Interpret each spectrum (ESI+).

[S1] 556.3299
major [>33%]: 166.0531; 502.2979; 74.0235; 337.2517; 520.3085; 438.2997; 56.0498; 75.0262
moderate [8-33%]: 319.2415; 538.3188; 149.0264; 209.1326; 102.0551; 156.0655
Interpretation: Likely formula C29H49NO7S ([M+H]+, ion C29H50NO7S+). Confidence 0.96. Eluted at 5.5 min.
Peak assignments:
  56.0498: C3H6N+
  74.0235: C2H4NO2+
  102.0551: C4H8NO2+
  149.0264: C5H9O3S+
  156.0655: C7H10NO3+
  166.0531: C5H12NO3S+
  209.1326: C16H17+
  438.2997: C28H40NO3+
  502.2979: C29H44NO4S+
  520.3085: C29H46NO5S+
  538.3188: C29H48NO6S+
Ranked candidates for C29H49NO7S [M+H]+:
  CC(CCC(=O)NC(CCS(C)=O)C(=O)O)C1CCC2C3C(O)CC4CC(O)CCC4(C)C3CC(O)C12C (in silico) 0.17
  CC(CCC(=O)NC(CCS(C)=O)C(=O)O)C1CCC2C3C(O)C(O)C4CC(O)CCC4(C)C3CCC12C (in silico) 0.04
  not listed 0.79

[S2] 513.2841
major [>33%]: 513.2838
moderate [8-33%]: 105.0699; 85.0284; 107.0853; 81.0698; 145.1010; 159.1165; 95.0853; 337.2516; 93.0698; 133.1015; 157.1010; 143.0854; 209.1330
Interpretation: Best ion formula, uncertain: C30H41O7+. Confidence 0.89. Eluted at 5.6 min.
Peak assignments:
  81.0698: C6H9+
  85.0284: C4H5O2+
  93.0698: C7H9+
  95.0853: C7H11+
  105.0699: C8H9+
  107.0853: C8H11+
  133.1015: C10H13+
  143.0854: C11H11+
  145.1010: C11H13+
  157.1010: C12H13+
  159.1165: C12H15+
  209.1330: C16H17+
  337.2516: C24H33O+
  513.2838: precursor

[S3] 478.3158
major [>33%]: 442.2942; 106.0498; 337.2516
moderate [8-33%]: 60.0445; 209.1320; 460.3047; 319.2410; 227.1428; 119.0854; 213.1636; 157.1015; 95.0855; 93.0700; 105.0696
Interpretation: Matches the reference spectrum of Ser-CA. Formula C27H45NO7, ion [M+H-H2O]+, structure CC(CCC(=O)NC(CO)C(=O)O)C1CCC2C3C(O)CC4CC(O)CCC4(C)C3CC(O)C12C. Eluted at 5.5 min.
Peak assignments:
  95.0855: C7H11+
  105.0696: C8H9+
  106.0498: C3H8NO3+
  119.0854: C9H11+
  157.1015: C12H13+
  209.1320: C16H17+
  213.1636: C16H21+
  227.1428: C16H19O+
  319.2410: C24H31+
  337.2516: C24H33O+
  442.2942: C27H40NO4+
  460.3047: C27H42NO5+

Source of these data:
Source: Mus musculus
Acquired on: Q Exactive
Material: gallbladder
Extract: 70% methanol
Title: BAAT knockout mouse metabolome
